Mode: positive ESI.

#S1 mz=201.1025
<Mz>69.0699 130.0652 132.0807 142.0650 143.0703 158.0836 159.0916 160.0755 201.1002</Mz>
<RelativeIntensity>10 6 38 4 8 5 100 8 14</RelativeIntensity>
<ann>"C5H9+ loss of C7H4N2O" "C9H8N+ loss of C3H5NO" "C9H10N+ loss of C3H3NO" "C10H8N+ loss of C2H5NO" "" "" "C10H11N2+ loss of C2H2O" "C10H10NO+ loss of C2H3N" "precursor"</ann>
Annotation: Ion formula C12H13N2O+; adduct and structure open. Possibly formed in the source. Confidence 0.99. Observed at 4.3 min.

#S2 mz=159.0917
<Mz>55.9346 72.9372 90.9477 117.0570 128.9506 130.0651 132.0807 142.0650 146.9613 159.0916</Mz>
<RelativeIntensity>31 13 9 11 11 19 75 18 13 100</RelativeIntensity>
<ann>"" "" "" "C8H7N+•" "" "C9H8N+ loss of CH3N" "C9H10N+ loss of HCN" "C10H8N+ loss of NH3" "" "precursor"</ann>
Annotation: Ion formula C10H11N2+; adduct and structure open. Confidence 0.99. Observed at 4.3 min.

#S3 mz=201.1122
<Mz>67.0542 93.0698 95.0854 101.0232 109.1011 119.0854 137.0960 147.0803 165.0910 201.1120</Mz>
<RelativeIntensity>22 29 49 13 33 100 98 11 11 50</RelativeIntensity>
<ann>"C5H7+ loss of C5H10O4" "C7H9+ loss of C3H8O4" "C7H11+ loss of C3H6O4" "" "C8H13+ loss of C2H4O4" "C9H11+ loss of CH6O4" "C9H13O+ loss of CH2O2 + H2O" "C10H11O+ loss of 3 H2O" "C10H13O2+ loss of 2 H2O" "precursor"</ann>
Annotation: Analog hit: Azelaic acid | O=C(O)CCCCCCCC(=O)O | [M+H]+ | delta +12.0000 | +C. Ion C10H17O4+, neutral C10H16O4. The formula is firmer than the structure. Observed at 4.4 min.

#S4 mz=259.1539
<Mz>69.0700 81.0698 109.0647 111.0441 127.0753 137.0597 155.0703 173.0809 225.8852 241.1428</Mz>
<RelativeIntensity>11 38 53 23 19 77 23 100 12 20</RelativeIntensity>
<ann>"C5H9+ loss of C8H14O5" "C6H9+ loss of C7H14O5" "C7H9O+ loss of C6H14O4" "C6H7O2+ loss of C7H16O3" "C7H11O2+ loss of C6H12O3" "C8H9O2+ loss of C5H14O3" "C8H11O3+ loss of C5H12O2" "C8H13O4+ loss of C5H10O" "" "C13H21O4+ loss of H2O"</ann>
Annotation: Ion formula C13H23O5+; adduct and structure open. Confidence 0.99. Observed at 4.4 min.

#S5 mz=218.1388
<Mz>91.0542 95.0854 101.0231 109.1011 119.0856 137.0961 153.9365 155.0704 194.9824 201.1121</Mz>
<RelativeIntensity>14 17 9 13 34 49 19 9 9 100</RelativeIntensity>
<ann>"C7H7+ loss of C3H13NO4" "C7H11+ loss of C3H9NO4" "C4H5O3+ loss of C6H15NO" "C8H13+ loss of C2H7NO4" "C9H11+ loss of CH9NO4" "C9H13O+ loss of CH7NO3" "" "C8H11O3+ loss of C2H9NO" "" "C10H17O4+ loss of NH3"</ann>
Annotation: Ion formula C10H20NO4+; adduct and structure open. Confidence 1.00. Observed at 4.4 min.

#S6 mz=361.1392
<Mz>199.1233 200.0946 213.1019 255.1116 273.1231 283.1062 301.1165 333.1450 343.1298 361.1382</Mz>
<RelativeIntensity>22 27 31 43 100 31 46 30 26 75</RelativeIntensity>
<ann>"C13H15N2+ loss of C5H6O6" "C12H12N2O+•" "C13H13N2O+ loss of C5H8O5" "C15H15N2O2+ loss of C3H6O4" "C15H17N2O3+ loss of C3H4O3" "" "" "C17H21N2O5+ loss of CO" "C18H19N2O5+ loss of H2O" "precursor"</ann>
Annotation: Likely formula C18H20N2O6 ([M+H]+, ion C18H21N2O6+). Confidence 0.95. Observed at 4.4 min.
Possible structures for C18H20N2O6 [M+H]+ (probability): CC1=C(CCC(=O)O)C(=Cc2[nH]c(C=O)c(C)c2CCC(=O)O)NC1=O (in silico) 0.09; Cc1c(-c2[nH]c(C=O)c(CCC(=O)O)c2C)[nH]c(C=O)c1CCC(=O)O (in silico) 0.03; Cc1c(C=O)[nH]c(-c2[nH]c(C=O)c(C)c2CCC(=O)O)c1CCC(=O)O (in silico) 0.03; none of these 0.85

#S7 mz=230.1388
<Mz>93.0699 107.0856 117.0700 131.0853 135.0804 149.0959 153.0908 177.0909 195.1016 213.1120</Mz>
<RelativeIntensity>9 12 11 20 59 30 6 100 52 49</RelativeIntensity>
<ann>"C7H9+ loss of C4H11NO4" "C8H11+ loss of C3H9NO4" "C9H9+ loss of C2H11NO4" "C10H11+ loss of CH9NO4" "C9H11O+ loss of C2H9NO3" "C10H13O+ loss of CH7NO3" "" "C11H13O2+ loss of 2 H2O + NH3" "C11H15O3+ loss of H2O + NH3" "C11H17O4+ loss of NH3"</ann>
Annotation: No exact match. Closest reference: Isolactarorufin, CC1(C)CC2C(C1)C(C)(O)C13CC1(COC3=O)C2O ([M+NH4]+ 284.1856), shifted by -54.0470 (-C4H6). So [M+NH4]+ of C11H16O4. The formula is firmer than the structure. Observed at 4.5 min.

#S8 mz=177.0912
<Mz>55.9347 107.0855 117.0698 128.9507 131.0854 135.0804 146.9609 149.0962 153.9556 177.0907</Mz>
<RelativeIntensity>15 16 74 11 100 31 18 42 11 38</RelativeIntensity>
<ann>"" "C8H11+ loss of C3H2O2" "C9H9+ loss of C2H4O2" "" "C10H11+ loss of CH2O2" "C9H11O+ loss of C2H2O" "" "C10H13O+ loss of CO" "" "precursor"</ann>
Annotation: Ion formula C11H13O2+; adduct and structure open. Confidence 1.00. May be an in-source fragment of S7. Observed at 4.5 min.

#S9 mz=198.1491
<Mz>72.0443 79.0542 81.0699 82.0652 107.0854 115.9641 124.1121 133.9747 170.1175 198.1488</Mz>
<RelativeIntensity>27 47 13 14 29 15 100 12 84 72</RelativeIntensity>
<ann>"C3H6NO+ loss of C8H14O" "C6H7+ loss of C5H13NO2" "C6H9+ loss of C5H11NO2" "C5H8N+ loss of C6H12O2" "C8H11+ loss of C3H9NO2" "" "C8H14N+ loss of C3H6O2" "" "C9H16NO2+ loss of C2H4" "precursor"</ann>
Annotation: Ion formula C11H20NO2+; adduct and structure open. Confidence 0.96. Observed at 4.5 min.

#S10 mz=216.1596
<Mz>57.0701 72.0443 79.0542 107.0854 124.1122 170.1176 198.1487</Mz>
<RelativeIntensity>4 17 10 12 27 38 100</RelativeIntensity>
<ann>"C4H9+ loss of C7H13NO3" "C3H6NO+ loss of C8H16O2" "C6H7+ loss of C5H15NO3" "C8H11+ loss of C3H11NO3" "C8H14N+ loss of C3H8O3" "C9H16NO2+ loss of C2H6O" "C11H20NO2+ loss of H2O"</ann>
Annotation: Likely formula C11H21NO3 ([M+H]+, ion C11H22NO3+). Confidence 0.92. Observed at 4.5 min.
Possible structures for C11H21NO3 [M+H]+ (probability): 9-(ethylamino)-9-oxononanoic acid, CCNC(=O)CCCCCCCC(=O)O (in silico) 0.08; CN(C)C(=O)CCCCCCCC(=O)O (in silico) 0.04; none of these 0.88

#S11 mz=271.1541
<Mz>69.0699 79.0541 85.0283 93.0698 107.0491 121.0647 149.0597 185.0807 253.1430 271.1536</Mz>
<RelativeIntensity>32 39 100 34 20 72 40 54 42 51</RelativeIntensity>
<ann>"C5H9+" "C6H7+ loss of C8H16O5" "C4H5O2+ loss of C10H18O3" "C7H9+ loss of C7H14O5" "C7H7O+ loss of C7H16O4" "C8H9O+ loss of C6H14O4" "C9H9O2+ loss of C5H14O3" "C9H13O4+ loss of C5H10O" "C14H21O4+ loss of H2O" "precursor"</ann>
Annotation: Ion formula probably C14H23O5+. Confidence 0.89. Observed at 4.5 min.

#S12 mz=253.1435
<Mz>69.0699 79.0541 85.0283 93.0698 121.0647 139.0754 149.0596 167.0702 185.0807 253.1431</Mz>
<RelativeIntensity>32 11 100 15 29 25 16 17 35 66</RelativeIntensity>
<ann>"C5H9+ loss of C9H12O4" "C6H7+ loss of C8H14O4" "C4H5O2+ loss of C10H16O2" "C7H9+ loss of C7H12O4" "C8H9O+ loss of C6H12O3" "C8H11O2+ loss of C6H10O2" "C9H9O2+ loss of C5H12O2" "C9H11O3+ loss of C5H10O" "C9H13O4+ loss of C5H8" "precursor"</ann>
Annotation: Ion formula C14H21O4+; adduct and structure open. Confidence 0.99. Observed at 4.5 min.

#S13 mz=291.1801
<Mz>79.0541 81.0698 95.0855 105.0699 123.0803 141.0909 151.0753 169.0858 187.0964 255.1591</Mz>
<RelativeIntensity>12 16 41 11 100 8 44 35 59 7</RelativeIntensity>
<ann>"C6H7+" "C6H9+" "C7H11+ loss of C7H16O6" "C8H9+ loss of C6H18O6" "C8H11O+ loss of C6H16O5" "C8H13O2+ loss of C6H14O4" "C9H11O2+ loss of C5H16O4" "" "C9H15O4+ loss of C5H12O2" "C14H23O4+ loss of 2 H2O"</ann>
Annotation: Likely formula C14H26O6 ([M+H]+, ion C14H27O6+). Confidence 0.99. Observed at 4.6 min.

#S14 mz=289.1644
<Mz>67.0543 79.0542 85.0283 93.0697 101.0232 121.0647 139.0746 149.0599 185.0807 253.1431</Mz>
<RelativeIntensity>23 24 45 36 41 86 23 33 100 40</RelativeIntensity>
<ann>"C5H7+" "C6H7+" "C4H5O2+" "C7H9+ loss of C7H16O6" "C4H5O3+ loss of C10H20O3" "C8H9O+ loss of C6H16O5" "C8H11O2+ loss of C6H14O4" "C9H9O2+ loss of C5H16O4" "C9H13O4+ loss of C5H12O2" "C14H21O4+ loss of 2 H2O"</ann>
Annotation: Likely formula C14H24O6 ([M+H]+, ion C14H25O6+). Confidence 0.73. Observed at 4.6 min.

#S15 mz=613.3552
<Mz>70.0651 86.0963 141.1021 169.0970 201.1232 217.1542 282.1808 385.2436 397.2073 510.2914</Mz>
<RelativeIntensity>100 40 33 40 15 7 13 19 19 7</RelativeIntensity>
<ann>"C4H8N+" "C5H12N+" "C7H13N2O+" "C8H13N2O2+" "C9H17N2O3+" "C10H21N2O3+" "C14H24N3O3+" "" "C18H29N4O6+" "C24H40N5O7+ loss of C4H9NO2"</ann>
Annotation: Likely formula C28H48N6O9 ([M+H]+, ion C28H49N6O9+). Likely class: Polypeptides. Confidence 0.99. Observed at 4.6 min.

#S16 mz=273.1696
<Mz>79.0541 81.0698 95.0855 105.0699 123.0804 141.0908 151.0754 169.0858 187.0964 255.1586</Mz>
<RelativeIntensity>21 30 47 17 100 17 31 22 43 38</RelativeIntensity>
<ann>"C6H7+ loss of C8H18O5" "C6H9+ loss of C8H16O5" "C7H11+ loss of C7H14O5" "C8H9+ loss of C6H16O5" "C8H11O+ loss of C6H14O4" "C8H13O2+ loss of C6H12O3" "" "C9H13O3+ loss of C5H12O2" "C9H15O4+ loss of C5H10O" "C14H23O4+ loss of H2O"</ann>
Annotation: Ion formula C14H25O5+; adduct and structure open. Confidence 0.99. Observed at 4.6 min.

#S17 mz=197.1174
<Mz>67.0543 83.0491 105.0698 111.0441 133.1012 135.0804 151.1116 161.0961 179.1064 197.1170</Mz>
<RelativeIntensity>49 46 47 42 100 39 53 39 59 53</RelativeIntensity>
<ann>"C5H7+ loss of C6H10O3" "C5H7O+ loss of C6H10O2" "C8H9+ loss of C3H8O3" "C6H7O2+ loss of C5H10O" "C10H13+ loss of CH2O2 + H2O" "C9H11O+ loss of C2H6O2" "C10H15O+ loss of CH2O2" "C11H13O+ loss of 2 H2O" "C11H15O2+ loss of H2O" "precursor"</ann>
Annotation: Ion formula C11H17O3+; adduct and structure open. Confidence 0.99. Observed at 4.6 min.

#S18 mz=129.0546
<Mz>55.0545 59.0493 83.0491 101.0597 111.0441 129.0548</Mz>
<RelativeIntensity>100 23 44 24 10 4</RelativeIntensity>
<ann>"C4H7+ loss of C2H2O3" "C3H7O+ loss of C3H2O2" "C5H7O+ loss of CH2O2" "C5H9O2+ loss of CO" "C6H7O2+ loss of H2O" "precursor"</ann>
Annotation: Ion formula C6H9O3+; adduct and structure open. Likely class: Lactones. Possibly formed in the source. Confidence 1.00. Observed at 4.6 min.

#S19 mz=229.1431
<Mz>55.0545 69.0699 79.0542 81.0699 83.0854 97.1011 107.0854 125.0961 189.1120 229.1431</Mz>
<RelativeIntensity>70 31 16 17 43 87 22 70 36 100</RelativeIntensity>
<ann>"C4H7+ loss of C8H14O4" "C5H9+ loss of C7H12O4" "C6H7+ loss of C6H14O4" "C6H9+ loss of C6H12O4" "C6H11+ loss of C6H10O4" "C7H13+ loss of C5H8O4" "C8H11+ loss of C4H10O4" "C8H13O+ loss of C4H8O3" "" "precursor"</ann>
Annotation: Level 3: related to the [M+H-H2O]+ ion of Azelaic acid, O=C(O)CCCCCCCC(=O)O, with +C3H6O (+58.0419 Da). That gives C12H21O4+. The formula is firmer than the structure. Observed at 4.9 min.

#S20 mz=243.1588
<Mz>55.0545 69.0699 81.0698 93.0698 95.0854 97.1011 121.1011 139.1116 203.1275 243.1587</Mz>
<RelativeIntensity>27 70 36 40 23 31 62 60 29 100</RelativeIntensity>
<ann>"C4H7+ loss of C9H16O4" "C5H9+ loss of C8H14O4" "C6H9+ loss of C7H14O4" "C7H9+ loss of C6H14O4" "C7H11+ loss of C6H12O4" "C7H13+ loss of C6H10O4" "C9H13+ loss of C4H10O4" "C9H15O+ loss of C4H8O3" "C10H19O4+ loss of C3H4" "precursor"</ann>
Annotation: Ion formula C13H23O4+; adduct and structure open. Confidence 1.00. Observed at 5.3 min.

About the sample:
Organism or sample type: Mus musculus
Mass spectrometer: Q Exactive
Study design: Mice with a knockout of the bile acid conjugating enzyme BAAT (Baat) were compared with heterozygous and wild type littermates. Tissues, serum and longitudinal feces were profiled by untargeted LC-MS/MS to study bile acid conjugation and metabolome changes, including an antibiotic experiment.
Sample: extract: 70% methanol; material: blood serum
Data set: BAAT knockout mouse metabolome
